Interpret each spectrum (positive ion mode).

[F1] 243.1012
s >30% | 189.055 [C11H9O3+], 243.101 [C15H15O3+ (precursor)]
m 10-30% | 131.049 [C9H7O+], 159.044 [C10H7O2+], 175.040 [C10H7O3+], 187.038 [C11H7O3+], 201.055 [C12H9O3+]
w <10% | 115.052, 128.063, 144.057, 173.059 [C11H9O2+], 177.050, 185.060 [C12H9O2+], 190.060, 203.067, 212.081, 213.053 [C13H9O3+], 214.058
-> Composition C15H15O3+; not identified further. Class: Coumarins and derivatives. Estimated probability 1.00. RT 9.9 min.

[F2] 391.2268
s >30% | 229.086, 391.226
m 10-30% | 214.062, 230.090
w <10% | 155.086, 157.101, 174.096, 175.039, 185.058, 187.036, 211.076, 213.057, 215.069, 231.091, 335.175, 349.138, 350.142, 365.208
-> Not annotated. RT 9.9 min.

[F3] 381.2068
s >30% | 313.144 [C19H21O4+], 325.144 [C20H21O4+], 381.207 [C24H29O4+ (precursor)]
m 10-30% | 269.081 [C16H13O4+], 326.148
w <10% | 187.041, 215.033 [C12H7O4+], 223.074, 229.086, 241.085, 251.070 [C16H11O3+], 257.083, 271.096 [C16H15O4+], 281.156, 282.122, 283.095 [C17H15O4+], 310.118, 314.149
-> Ion C24H29O4+, likely [M+H]+ of C24H28O4; structure open. Estimated probability 0.91. RT 10.0 min.

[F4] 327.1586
s >30% | 327.160
m 10-30% | 239.071 [C15H11O3+], 271.097, 285.112 [C17H17O4+], 297.112 [C18H17O4+]
w <10% | 183.079 [C13H11O+], 203.034 [C11H7O4+], 211.075 [C14H11O2+], 213.053, 215.075, 217.048, 240.075, 241.049 [C14H9O4+], 241.081, 255.062, 259.098, 287.127 [C17H19O4+], 298.118
-> Ion C20H23O4+, likely [M+H]+ of C20H22O4; structure open. Estimated probability 0.98. RT 10.0 min.
Structure candidates for C20H22O4 [M+H]+, most likely first: 0.29 Dentatin, C=CC(C)(C)c1c2c(c(OC)c3ccc(=O)oc13)C=CC(C)(C)O2; 0.17 C=CC(C)(C)c1c(OC)c2c(c3ccc(=O)oc13)OC(C)(C)C=C2; 0.54 not listed

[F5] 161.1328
s >30% | 161.132 [C12H17+ (precursor)]
m 10-30% | 81.070 [C6H9+], 105.069 [C8H9+], 107.085 [C8H11+], 128.965, 130.075
w <10% | 91.054 [C7H7+], 95.088, 110.966, 118.967, 119.086 [C9H11+], 121.101 [C9H13+], 133.103, 135.117 [C10H15+], 145.059, 146.107, 156.029
-> Composition C12H17+; not identified further. Estimated probability 0.98. RT 10.2 min.

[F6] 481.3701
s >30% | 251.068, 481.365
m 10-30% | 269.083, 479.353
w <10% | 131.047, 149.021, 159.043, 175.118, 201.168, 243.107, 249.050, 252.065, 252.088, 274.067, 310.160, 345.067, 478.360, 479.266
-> No annotation. RT 10.3 min.

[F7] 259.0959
s >30% | 259.096 [C15H15O4+ (precursor)]
m 10-30% | 229.049 [C13H9O4+]
w <10% | 161.059 [C10H9O2+], 173.061, 177.055 [C10H9O3+], 189.053, 201.054 [C12H9O3+], 203.033 [C11H7O4+], 205.048 [C11H9O4+], 213.054 [C13H9O3+], 217.049 [C12H9O4+], 217.086 [C13H13O3+], 227.070 [C14H11O3+], 228.074, 230.053, 241.087 [C15H13O3+], 243.066 [C14H11O4+], 244.072 [C14H12O4+•]
-> Composition C15H15O4+; not identified further. Class: Coumarins and derivatives. Estimated probability 1.00. RT 10.5 min.

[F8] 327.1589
s >30% | 327.159 [C20H23O4+ (precursor)]
m 10-30% | 239.072, 271.095 [C16H15O4+], 285.113 [C17H17O4+], 297.112 [C18H17O4+]
w <10% | 155.085 [C12H11+], 183.080 [C13H11O+], 185.058, 203.037, 211.076, 213.052, 217.048, 241.047, 253.086 [C16H13O3+], 255.064 [C15H11O4+], 259.095 [C15H15O4+], 272.102, 298.116
-> Ion C20H23O4+, likely [M+H]+ of C20H22O4; structure open. Estimated probability 0.98. RT 10.6 min.
Structure candidates for C20H22O4 [M+H]+, most likely first: 0.29 Dentatin, C=CC(C)(C)c1c2c(c(OC)c3ccc(=O)oc13)C=CC(C)(C)O2; 0.17 C=CC(C)(C)c1c(OC)c2c(c3ccc(=O)oc13)OC(C)(C)C=C2; 0.54 not listed

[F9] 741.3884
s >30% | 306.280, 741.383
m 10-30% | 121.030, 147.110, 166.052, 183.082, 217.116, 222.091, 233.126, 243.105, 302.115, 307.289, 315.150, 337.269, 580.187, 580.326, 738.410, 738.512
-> Not annotated. RT 10.7 min.

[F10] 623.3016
s >30% | 245.081 [C14H13O4+], 313.143 [C19H21O4+], 555.239 [C34H35O7+]
m 10-30% | 243.101 [C15H15O3+], 246.084, 253.086 [C16H13O3+], 257.081 [C15H13O4+], 431.112 [C25H19O7+], 556.242, 567.241
w <10% | 175.040, 189.053, 203.035, 215.031, 314.148, 557.245, 621.362, 623.295 [C39H43O7+ (precursor)]
-> Ion C39H43O7+, likely [M+H]+ of C39H42O7; structure open. Estimated probability 0.92. RT 10.9 min.

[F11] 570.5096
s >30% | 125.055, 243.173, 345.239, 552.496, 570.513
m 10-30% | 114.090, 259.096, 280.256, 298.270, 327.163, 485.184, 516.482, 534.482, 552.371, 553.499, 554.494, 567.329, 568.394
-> No confident match or formula. RT 11.1 min.

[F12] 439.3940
s >30% | 95.084 [C7H11+], 109.101 [C8H13+], 121.101 [C9H13+], 439.393 [C31H51O+ (precursor)]
m 10-30% | 81.070 [C6H9+], 107.086 [C8H11+], 119.086, 123.118, 135.119, 149.132 [C11H17+], 163.148 [C12H19+], 175.148 [C13H19+], 219.210 [C16H27+], 231.176, 233.228, 245.192, 271.205 [C19H27O+], 421.393
-> Composition C31H51O+; not identified further. Class: Prenol lipids. Estimated probability 0.97. RT 11.1 min.

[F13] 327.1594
s >30% | 327.160 [C20H23O4+ (precursor)]
m 10-30% | 239.071 [C15H11O3+], 271.097 [C16H15O4+], 285.112 [C17H17O4+], 297.112 [C18H17O4+]
w <10% | 203.034 [C11H7O4+], 213.054 [C13H9O3+], 215.073, 217.048 [C12H9O4+], 227.068, 240.077, 241.050 [C14H9O4+], 242.052, 243.063, 253.088, 255.064 [C15H11O4+], 259.096 [C15H15O4+], 298.113
-> Composition C20H23O4+; not identified further. Estimated probability 1.00. RT 11.2 min.

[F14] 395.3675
s >30% | 395.368 [C29H47+ (precursor)]
m 10-30% | 145.101 [C11H13+], 159.117 [C12H15+]
w <10% | 81.069 [C6H9+], 85.101 [C6H13+], 93.069 [C7H9+], 107.085 [C8H11+], 123.119, 131.085 [C10H11+], 133.103, 146.104, 147.116 [C11H15+], 149.133, 161.132 [C12H17+], 173.133 [C13H17+], 213.164 [C16H21+], 255.212, 275.268
-> Composition C29H47+; not identified further. Class: Steroids and steroid derivatives. Estimated probability 0.96. RT 11.2 min.

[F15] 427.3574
s >30% | 427.358 [C29H47O2+ (precursor)]
m 10-30% | 83.085 [C6H11+]
w <10% | 81.070 [C6H9+], 84.090, 93.070 [C7H9+], 97.064 [C6H9O+], 97.101 [C7H13+], 109.101 [C8H13+], 121.100, 149.134, 159.116 [C12H15+], 175.112 [C12H15O+], 177.127 [C12H17O+], 271.206 [C19H27O+], 391.336 [C29H43+], 409.350, 410.352, 411.365
-> Composition C29H47O2+; not identified further. Class: Steroids and steroid derivatives. Estimated probability 1.00. RT 11.2 min.

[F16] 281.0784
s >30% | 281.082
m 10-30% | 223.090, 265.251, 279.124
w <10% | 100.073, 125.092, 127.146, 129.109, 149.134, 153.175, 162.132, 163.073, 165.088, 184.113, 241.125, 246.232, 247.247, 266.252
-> No annotation. RT 11.3 min.

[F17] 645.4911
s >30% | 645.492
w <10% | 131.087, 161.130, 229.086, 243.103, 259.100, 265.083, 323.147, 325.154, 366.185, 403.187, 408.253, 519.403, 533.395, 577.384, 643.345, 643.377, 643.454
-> Not annotated. RT 11.4 min.

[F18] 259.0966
s >30% | 259.097 [C15H15O4+ (precursor)]
m 10-30% | 229.049 [C13H9O4+]
w <10% | 161.060 [C10H9O2+], 173.060 [C11H9O2+], 189.054 [C11H9O3+], 201.055 [C12H9O3+], 202.024, 203.070 [C12H11O3+], 205.050 [C11H9O4+], 213.056, 216.077, 217.049 [C12H9O4+], 217.089, 227.070 [C14H11O3+], 228.076, 230.053, 243.066 [C14H11O4+], 244.072 [C14H12O4+•]
-> Composition C15H15O4+; not identified further. Class: Coumarins and derivatives. May be an in-source fragment. Estimated probability 1.00. RT 11.6 min.

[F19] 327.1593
s >30% | 327.160 [C20H23O4+ (precursor)]
m 10-30% | 239.069 [C15H11O3+], 271.097 [C16H15O4+]
w <10% | 183.082, 203.033 [C11H7O4+], 211.077, 213.053 [C13H9O3+], 217.050 [C12H9O4+], 227.068, 241.050 [C14H9O4+], 241.081, 253.088, 255.065 [C15H11O4+], 259.100, 272.102, 285.112 [C17H17O4+], 297.112 [C18H17O4+], 325.160
-> Ion C20H23O4+, likely [M+H]+ of C20H22O4; structure open. Estimated probability 0.98. RT 11.7 min.
Structure candidates for C20H22O4 [M+H]+, most likely first: 0.29 Dentatin, C=CC(C)(C)c1c2c(c(OC)c3ccc(=O)oc13)C=CC(C)(C)O2; 0.17 C=CC(C)(C)c1c(OC)c2c(c3ccc(=O)oc13)OC(C)(C)C=C2; 0.54 not listed

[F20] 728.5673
s >30% | 276.269 [C19H34N+], 548.504 [C35H66NO3+], 710.557 [C41H76NO8+], 711.562 [C41H77NO8+•]
m 10-30% | 264.270, 277.271, 294.281, 530.494 [C35H64NO2+], 531.498, 549.508, 599.502 [C39H67O4+]
w <10% | 119.083, 259.241 [C19H31+], 272.259 [C16H34NO2+], 532.508 [C35H66NO2+], 550.513, 600.511, 712.556
-> [M+H]+ of HexCer 35:2;O3, C41H77NO9. Estimated probability 0.96. RT 11.8 min.

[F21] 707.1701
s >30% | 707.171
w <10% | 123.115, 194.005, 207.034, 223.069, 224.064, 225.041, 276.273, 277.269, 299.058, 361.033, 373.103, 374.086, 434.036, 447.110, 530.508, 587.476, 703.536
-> Unknown. RT 11.8 min.

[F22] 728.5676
s >30% | 276.269 [C19H34N+], 530.492 [C35H64NO2+], 548.505 [C35H66NO3+], 549.507, 710.557 [C41H76NO8+], 711.561 [C41H77NO8+•]
m 10-30% | 277.272, 531.495, 712.564
w <10% | 259.243 [C19H31+], 264.269 [C18H34N+], 272.261, 294.280 [C19H36NO+], 368.317 [C22H42NO3+], 532.507 [C35H66NO2+], 550.508, 599.508, 600.505
-> [M+H]+ of HexCer 35:2;O3, C41H77NO9. Estimated probability 0.97. RT 11.8 min.

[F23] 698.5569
s >30% | 262.254 [C18H32N+], 518.496, 680.548 [C40H74NO7+]
m 10-30% | 263.255, 519.494 [C38H63+], 573.491, 681.551 [C40H75NO7+•]
w <10% | 109.103, 123.117, 163.151, 250.253 [C17H32N+], 256.263, 280.262 [C18H34NO+], 500.486, 501.492, 502.493, 574.494, 682.546
-> Ion C40H76NO8+, likely [M+H]+ of C40H75NO8; structure open. Class: Sphingolipids. Estimated probability 0.96. RT 11.8 min.

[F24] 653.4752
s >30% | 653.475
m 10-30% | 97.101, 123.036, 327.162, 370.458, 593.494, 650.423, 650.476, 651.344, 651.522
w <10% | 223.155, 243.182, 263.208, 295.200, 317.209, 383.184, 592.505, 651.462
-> Unassigned. RT 12.0 min.

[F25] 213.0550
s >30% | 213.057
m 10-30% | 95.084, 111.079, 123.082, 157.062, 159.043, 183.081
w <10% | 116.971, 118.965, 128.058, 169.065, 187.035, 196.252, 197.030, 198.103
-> Unknown. RT 12.1 min.

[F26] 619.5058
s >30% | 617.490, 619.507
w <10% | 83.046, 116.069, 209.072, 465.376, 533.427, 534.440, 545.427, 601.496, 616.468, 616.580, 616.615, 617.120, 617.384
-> Not annotated. RT 12.2 min.

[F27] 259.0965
s >30% | 259.097 [C15H15O4+ (precursor)]
m 10-30% | 229.050 [C13H9O4+]
w <10% | 177.054 [C10H9O3+], 189.055 [C11H9O3+], 201.054 [C12H9O3+], 203.030, 205.049 [C11H9O4+], 213.057, 217.050 [C12H9O4+], 217.084, 227.069 [C14H11O3+], 228.077, 230.055, 231.067, 231.100 [C14H15O3+], 241.085 [C15H13O3+], 243.066, 244.072 [C14H12O4+•]
-> Composition C15H15O4+; not identified further. Class: Coumarins and derivatives. Estimated probability 1.00. RT 12.2 min.

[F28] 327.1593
s >30% | 327.160
m 10-30% | 239.070 [C15H11O3+], 271.097 [C16H15O4+], 297.112 [C18H17O4+]
w <10% | 155.087, 203.034 [C11H7O4+], 211.081, 213.054 [C13H9O3+], 217.051, 227.069 [C14H11O3+], 241.050 [C14H9O4+], 253.084 [C16H13O3+], 255.063, 259.098, 285.112 [C17H17O4+], 286.119 [C17H18O4+•], 298.118, 311.125
-> Composition C20H23O4+; not identified further. Estimated probability 1.00. RT 12.3 min.

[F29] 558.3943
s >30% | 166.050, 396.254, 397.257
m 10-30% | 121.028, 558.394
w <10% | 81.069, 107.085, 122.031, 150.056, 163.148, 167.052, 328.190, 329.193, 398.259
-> No confident match or formula. RT 12.4 min.

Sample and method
Species: Citrus sinensis
MS platform: maXis 4G
Preparation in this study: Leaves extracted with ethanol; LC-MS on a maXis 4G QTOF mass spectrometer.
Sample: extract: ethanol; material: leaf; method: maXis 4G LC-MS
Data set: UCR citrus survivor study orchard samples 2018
